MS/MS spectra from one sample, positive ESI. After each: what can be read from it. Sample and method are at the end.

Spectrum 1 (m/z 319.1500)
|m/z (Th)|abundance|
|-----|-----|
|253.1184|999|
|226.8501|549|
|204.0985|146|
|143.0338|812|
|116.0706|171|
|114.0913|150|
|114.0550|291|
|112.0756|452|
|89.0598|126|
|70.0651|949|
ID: Ion formula C13H23N2O7+; adduct and structure open. This ion alone may not settle the call. CE 30.
Peak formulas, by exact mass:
  253.1184 C12H17N2O4+ loss of CH6O3
  143.0338 C6H7O4+
  116.0706 C5H10NO2+
  114.0913 C6H12NO+
  114.0550 C5H8NO2+
  112.0756 C6H10NO+
  89.0598 C4H9O2+
  70.0651 C4H8N+

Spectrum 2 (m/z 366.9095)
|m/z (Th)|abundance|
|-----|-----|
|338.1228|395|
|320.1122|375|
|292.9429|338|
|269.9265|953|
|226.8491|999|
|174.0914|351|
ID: No annotation. CE 30.

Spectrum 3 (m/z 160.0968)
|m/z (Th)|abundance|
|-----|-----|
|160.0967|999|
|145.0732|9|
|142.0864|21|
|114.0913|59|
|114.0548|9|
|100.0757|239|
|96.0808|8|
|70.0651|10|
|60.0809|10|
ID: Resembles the [M+H]+ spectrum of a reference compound (CCNC(CCCC(=O)O)C(=O)O, m/z 190.1074); the precursor differs by -CH2O. So [M+H]+ of C7H13NO3. The scaffold is a hypothesis. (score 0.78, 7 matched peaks). CE 30.
Peak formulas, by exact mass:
  160.0967 C7H14NO3+ precursor
  114.0913 C6H12NO+ loss of CH2O2
  100.0757 C5H10NO+ loss of C2H4O2
  60.0809 C3H10N+

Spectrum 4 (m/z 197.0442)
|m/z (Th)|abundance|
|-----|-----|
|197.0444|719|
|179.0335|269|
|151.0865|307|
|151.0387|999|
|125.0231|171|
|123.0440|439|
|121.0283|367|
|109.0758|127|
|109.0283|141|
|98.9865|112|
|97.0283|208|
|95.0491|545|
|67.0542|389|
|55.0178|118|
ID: Ion formula C9H9O5+; adduct and structure open. CE 30.
Peak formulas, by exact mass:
  197.0444 C9H9O5+ precursor
  179.0335 C9H7O4+ loss of H2O
  151.0387 C8H7O3+ loss of CH2O2
  125.0231 C6H5O3+ loss of C3H4O2
  123.0440 C7H7O2+ loss of C2H2O3
  121.0283 C7H5O2+ loss of C2H4O3
  109.0283 C6H5O2+ loss of C3H4O3
  97.0283 C5H5O2+
  95.0491 C6H7O+
  67.0542 C5H7+
  55.0178 C3H3O+

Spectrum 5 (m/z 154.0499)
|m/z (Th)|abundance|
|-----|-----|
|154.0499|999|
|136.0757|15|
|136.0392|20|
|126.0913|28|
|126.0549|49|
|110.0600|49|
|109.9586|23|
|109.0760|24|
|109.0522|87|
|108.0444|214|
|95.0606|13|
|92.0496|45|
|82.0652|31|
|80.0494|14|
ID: Ion formula C7H8NO3+; adduct and structure open. CE 30.
Peak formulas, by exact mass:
  154.0499 C7H8NO3+ precursor
  136.0392 C7H6NO2+ loss of H2O
  126.0549 C6H8NO2+ loss of CO
  110.0600 C6H8NO+ loss of CO2
  109.0522 C6H7NO+•
  108.0444 C6H6NO+ loss of CH2O2
  92.0496 C6H6N+ loss of CH2O3
  82.0652 C5H8N+ loss of C2O3
  80.0494 C5H6N+ loss of C2H2O3

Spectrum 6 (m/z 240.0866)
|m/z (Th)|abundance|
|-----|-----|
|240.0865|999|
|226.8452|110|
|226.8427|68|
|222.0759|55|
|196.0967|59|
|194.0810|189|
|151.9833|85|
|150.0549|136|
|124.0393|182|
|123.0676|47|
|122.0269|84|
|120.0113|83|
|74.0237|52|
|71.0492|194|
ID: Tentative composition C11H14NO5+. CE 30.
Peak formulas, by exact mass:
  240.0865 C11H14NO5+ precursor
  222.0759 C11H12NO4+ loss of H2O
  196.0967 C10H14NO3+ loss of CO2
  194.0810 C10H12NO3+ loss of CH2O2
  150.0549 C8H8NO2+ loss of C3H6O3
  124.0393 C6H6NO2+
  123.0676 C7H9NO+•
  74.0237 C2H4NO2+
  71.0492 C4H7O+

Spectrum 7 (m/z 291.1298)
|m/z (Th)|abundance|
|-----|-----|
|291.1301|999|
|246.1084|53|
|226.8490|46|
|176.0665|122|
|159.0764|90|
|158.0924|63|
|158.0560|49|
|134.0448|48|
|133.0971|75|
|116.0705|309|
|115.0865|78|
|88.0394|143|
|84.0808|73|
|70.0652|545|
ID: [M+H]+ of C10H18N4O6. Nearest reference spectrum Argininosuccinic acid, N=C(NCCCC(N)C(=O)O)NC(CC(=O)O)C(=O)O; the fit is partial, so an isomer is as likely. Compound class: Organic acids and derivatives > Carboxylic acids and derivatives. CE 30.
Peak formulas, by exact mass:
  291.1301 C10H19N4O6+ precursor
  246.1084 C9H16N3O5+ loss of CH3NO
  176.0665 C5H10N3O4+
  159.0764 C6H11N2O3+
  158.0560 C5H8N3O3+
  134.0448 C4H8NO4+
  133.0971 C5H13N2O2+
  116.0705 C5H10NO2+
  115.0865 C5H11N2O+
  88.0394 C3H6NO2+
  70.0652 C4H8N+

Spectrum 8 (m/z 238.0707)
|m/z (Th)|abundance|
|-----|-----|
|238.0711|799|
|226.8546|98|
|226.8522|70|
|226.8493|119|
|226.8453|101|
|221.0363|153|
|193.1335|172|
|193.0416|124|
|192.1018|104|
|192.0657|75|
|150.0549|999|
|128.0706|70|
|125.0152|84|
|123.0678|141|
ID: Ion formula C11H12NO5+; adduct and structure open. This ion alone may not settle the call. CE 30.
Peak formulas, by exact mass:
  238.0711 C11H12NO5+ precursor
  192.0657 C10H10NO3+ loss of CH2O2
  150.0549 C8H8NO2+ loss of C3H4O3
  123.0678 C7H9NO+•

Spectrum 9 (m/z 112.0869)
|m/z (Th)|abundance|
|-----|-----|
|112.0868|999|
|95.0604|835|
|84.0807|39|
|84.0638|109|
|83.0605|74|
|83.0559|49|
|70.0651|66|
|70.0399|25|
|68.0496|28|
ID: Ion formula C5H10N3+; adduct and structure open. Class: Organonitrogen compounds. CE 30.
Peak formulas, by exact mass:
  112.0868 C5H10N3+ precursor
  95.0604 C5H7N2+ loss of NH3
  83.0605 C4H7N2+ loss of CH3N
  70.0651 C4H8N+ loss of CH2N2

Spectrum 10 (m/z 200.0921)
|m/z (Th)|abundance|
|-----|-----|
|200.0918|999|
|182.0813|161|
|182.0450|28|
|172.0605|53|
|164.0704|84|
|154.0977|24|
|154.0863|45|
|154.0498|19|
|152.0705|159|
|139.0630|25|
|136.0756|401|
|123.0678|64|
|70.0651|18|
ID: Ion formula C9H14NO4+; adduct and structure open. CE 30.
Peak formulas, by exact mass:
  200.0918 C9H14NO4+ precursor
  182.0813 C9H12NO3+ loss of H2O
  172.0605 C7H10NO4+ loss of C2H4
  164.0704 C9H10NO2+ loss of 2 H2O
  154.0863 C8H12NO2+ loss of CH2O2
  154.0498 C7H8NO3+ loss of C2H6O
  152.0705 C8H10NO2+ loss of CH4O2
  136.0756 C8H10NO+ loss of CH2O2 + H2O
  123.0678 C7H9NO+•
  70.0651 C4H8N+

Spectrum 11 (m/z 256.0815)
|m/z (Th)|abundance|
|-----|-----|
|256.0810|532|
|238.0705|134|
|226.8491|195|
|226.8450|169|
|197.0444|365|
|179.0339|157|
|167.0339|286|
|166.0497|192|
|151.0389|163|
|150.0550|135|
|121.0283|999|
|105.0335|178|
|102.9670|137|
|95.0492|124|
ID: Ion formula C11H14NO6+; adduct and structure open. CE 30.
Peak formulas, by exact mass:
  256.0810 C11H14NO6+ precursor
  238.0705 C11H12NO5+ loss of H2O
  197.0444 C9H9O5+ loss of C2H5NO
  179.0339 C9H7O4+ loss of C2H7NO2
  167.0339 C8H7O4+ loss of C3H7NO2
  166.0497 C8H8NO3+ loss of C3H6O3
  151.0389 C8H7O3+
  150.0550 C8H8NO2+
  121.0283 C7H5O2+
  105.0335 C7H5O+
  95.0492 C6H7O+

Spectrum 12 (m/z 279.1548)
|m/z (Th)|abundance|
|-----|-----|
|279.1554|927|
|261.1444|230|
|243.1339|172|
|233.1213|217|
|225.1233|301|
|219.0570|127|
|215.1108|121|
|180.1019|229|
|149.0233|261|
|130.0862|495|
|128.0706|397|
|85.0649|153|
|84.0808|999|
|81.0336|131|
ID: Likely formula C11H22N2O6 ([M+H]+, ion C11H23N2O6+). Class: Carboxylic acids and derivatives. CE 30.
Peak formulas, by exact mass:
  279.1554 C11H23N2O6+ precursor
  261.1444 C11H21N2O5+ loss of H2O
  243.1339 C11H19N2O4+ loss of 2 H2O
  225.1233 C11H17N2O3+ loss of 3 H2O
  180.1019 C10H14NO2+ loss of CH9NO4
  149.0233 C8H5O3+
  130.0862 C6H12NO2+
  128.0706 C6H10NO2+
  85.0649 C5H9O+
  84.0808 C5H10N+
  81.0336 C5H5O+
Structure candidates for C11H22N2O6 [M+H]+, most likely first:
  NC(CCCCNCC(=O)C(O)C(O)CO)C(=O)O 0.41
  NC(CCCCNCC1(O)OCC(O)C1O)C(=O)O 0.05
  other 0.54

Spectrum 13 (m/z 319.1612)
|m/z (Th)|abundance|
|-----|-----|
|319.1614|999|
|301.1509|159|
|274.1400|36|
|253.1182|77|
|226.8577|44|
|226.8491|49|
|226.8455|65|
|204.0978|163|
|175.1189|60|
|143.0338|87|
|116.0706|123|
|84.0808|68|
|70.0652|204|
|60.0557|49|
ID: Likely formula C12H22N4O6 ([M+H]+, ion C12H23N4O6+). CE 30.
Peak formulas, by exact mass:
  319.1614 C12H23N4O6+ precursor
  301.1509 C12H21N4O5+ loss of H2O
  274.1400 C11H20N3O5+ loss of CH3NO
  204.0978 C7H14N3O4+
  175.1189 C6H15N4O2+
  143.0338 C6H7O4+
  116.0706 C5H10NO2+
  84.0808 C5H10N+
  70.0652 C4H8N+

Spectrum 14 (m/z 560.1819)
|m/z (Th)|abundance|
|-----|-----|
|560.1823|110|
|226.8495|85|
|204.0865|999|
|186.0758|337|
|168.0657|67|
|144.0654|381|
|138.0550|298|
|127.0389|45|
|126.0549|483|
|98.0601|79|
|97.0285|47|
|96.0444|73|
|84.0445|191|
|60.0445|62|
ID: Ion formula C20H34NO17+; adduct and structure open. Class: Organooxygen compounds. CE 30.
Peak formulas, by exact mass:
  560.1823 C20H34NO17+ precursor
  204.0865 C8H14NO5+
  186.0758 C8H12NO4+
  168.0657 C8H10NO3+
  144.0654 C6H10NO3+
  138.0550 C7H8NO2+
  127.0389 C6H7O3+
  126.0549 C6H8NO2+
  98.0601 C5H8NO+
  97.0285 C5H5O2+
  96.0444 C5H6NO+
  84.0445 C4H6NO+
  60.0445 C2H6NO+

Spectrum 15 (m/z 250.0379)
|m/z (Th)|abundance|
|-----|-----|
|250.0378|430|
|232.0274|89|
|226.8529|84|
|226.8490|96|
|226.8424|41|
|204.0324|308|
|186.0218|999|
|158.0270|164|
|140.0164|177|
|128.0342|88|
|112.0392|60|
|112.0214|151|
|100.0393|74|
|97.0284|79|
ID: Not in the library, but it fragments like a known compound (O=C(O)CCC(NC(CS)C(=O)O)C(=O)O) offset by -2.0157 = -H2. Ion C8H12NO6S+, neutral C8H11NO6S. Treat the relationship as a lead only. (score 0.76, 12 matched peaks). CE 30.
Peak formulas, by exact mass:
  250.0378 C8H12NO6S+ precursor
  232.0274 C8H10NO5S+ loss of H2O
  204.0324 C7H10NO4S+ loss of CH2O2
  186.0218 C7H8NO3S+ loss of CH2O2 + H2O
  158.0270 C6H8NO2S+ loss of C2H4O4
  140.0164 C6H6NOS+
  128.0342 C5H6NO3+
  112.0214 C5H6NS+
  100.0393 C4H6NO2+

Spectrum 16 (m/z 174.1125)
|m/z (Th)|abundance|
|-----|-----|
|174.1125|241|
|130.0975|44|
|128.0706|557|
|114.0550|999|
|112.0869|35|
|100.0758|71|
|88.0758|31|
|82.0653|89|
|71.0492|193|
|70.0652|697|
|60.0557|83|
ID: Level 3: related to the [M+H]+ ion of 3-hydroxybutyroyl GABA, CC(O)CC(=O)NCCCC(=O)O, with -O (-15.9949 Da). Likely C8H15NO3, observed as [M+H]+. Treat the relationship as a lead only. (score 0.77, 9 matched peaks). CE 30.
Peak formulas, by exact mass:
  174.1125 C8H16NO3+ precursor
  128.0706 C6H10NO2+ loss of C2H6O
  114.0550 C5H8NO2+ loss of C3H8O
  100.0758 C5H10NO+ loss of C3H6O2
  71.0492 C4H7O+
  70.0652 C4H8N+

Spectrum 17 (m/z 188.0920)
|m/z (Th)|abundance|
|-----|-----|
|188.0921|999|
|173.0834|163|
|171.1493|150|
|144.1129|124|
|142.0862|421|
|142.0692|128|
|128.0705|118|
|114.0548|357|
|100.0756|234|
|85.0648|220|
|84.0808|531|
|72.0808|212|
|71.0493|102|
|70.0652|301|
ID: Ion formula C8H14NO4+; adduct and structure open. CE 30.
Peak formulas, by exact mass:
  188.0921 C8H14NO4+ precursor
  142.0862 C7H12NO2+ loss of CH2O2
  128.0705 C6H10NO2+ loss of C2H4O2
  114.0548 C5H8NO2+ loss of C3H6O2
  100.0756 C5H10NO+ loss of C3H4O3
  85.0648 C5H9O+
  84.0808 C5H10N+
  72.0808 C4H10N+
  71.0493 C4H7O+
  70.0652 C4H8N+

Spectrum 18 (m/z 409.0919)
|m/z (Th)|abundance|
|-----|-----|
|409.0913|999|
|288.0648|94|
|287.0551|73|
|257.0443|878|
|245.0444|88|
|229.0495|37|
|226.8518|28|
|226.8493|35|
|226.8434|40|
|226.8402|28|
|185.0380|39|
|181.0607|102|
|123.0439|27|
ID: Likely formula C22H16O8 ([M+H]+, ion C22H17O8+). Class: Flavonoids. CE 30.
Peak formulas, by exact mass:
  409.0913 C22H17O8+ precursor
  287.0551 C15H11O6+
  257.0443 C14H9O5+
  245.0444 C13H9O5+
  229.0495 C13H9O4+
Structure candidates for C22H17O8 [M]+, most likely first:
  Oc1cc(O)c2cc3c4c(c(O)cc3[o+]c2c1)CC(O)C(c1ccc(O)c(O)c1)O4 0.14
  other 0.86

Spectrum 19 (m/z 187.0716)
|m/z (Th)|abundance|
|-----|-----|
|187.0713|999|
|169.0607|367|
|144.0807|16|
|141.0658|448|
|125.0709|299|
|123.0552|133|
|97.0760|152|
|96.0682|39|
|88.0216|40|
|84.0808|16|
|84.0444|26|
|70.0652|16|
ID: Likely formula C7H10N2O4 ([M+H]+, ion C7H11N2O4+). CE 30.
Peak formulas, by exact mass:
  187.0713 C7H11N2O4+ precursor
  169.0607 C7H9N2O3+ loss of H2O
  141.0658 C6H9N2O2+ loss of CH2O2
  125.0709 C6H9N2O+ loss of CH2O3
  123.0552 C6H7N2O+ loss of CH2O2 + H2O
  97.0760 C5H9N2+ loss of C2H2O4
  84.0444 C4H6NO+
Structure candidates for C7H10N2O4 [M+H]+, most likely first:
  2,3-dihydroxy-3-(1-methylimidazol-4-yl)propanoic acid, Cn1cnc(C(O)C(O)C(=O)O)c1 0.45
  2,3-dihydroxy-3-(3-methylimidazol-4-yl)propanoic acid, Cn1cncc1C(O)C(O)C(=O)O (in silico) 0.06
  other 0.49

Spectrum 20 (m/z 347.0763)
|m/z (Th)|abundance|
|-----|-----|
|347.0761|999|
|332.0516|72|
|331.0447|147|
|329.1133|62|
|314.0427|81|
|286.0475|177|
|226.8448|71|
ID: Likely formula C17H14O8 ([M+H]+, ion C17H15O8+). Class: Flavonoids. CE 30.
Peak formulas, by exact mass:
  347.0761 C17H15O8+ precursor
  331.0447 C16H11O8+ loss of CH4
  314.0427 C16H10O7+•
  286.0475 C15H10O6+•
Structure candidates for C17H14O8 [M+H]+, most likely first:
  Eupatolitin, COc1cc2oc(-c3ccc(O)c(O)c3)c(O)c(=O)c2c(O)c1OC 0.12
  Spinacetin, COc1cc(-c2oc3cc(O)c(OC)c(O)c3c(=O)c2O)ccc1O 0.05
  Syringetin, COc1cc(-c2oc3cc(O)cc(O)c3c(=O)c2O)cc(OC)c1O 0.05
  3',4',5,6-Tetrahydroxy-3,7-dimethoxyflavone, COc1cc2oc(-c3ccc(O)c(O)c3)c(OC)c(=O)c2c(O)c1O 0.05
  5,3',4',5'-Tetrahydroxy-6,7-dimethoxyflavone, COc1cc2oc(-c3cc(O)c(O)c(O)c3)cc(=O)c2c(O)c1OC 0.04
  other 0.69
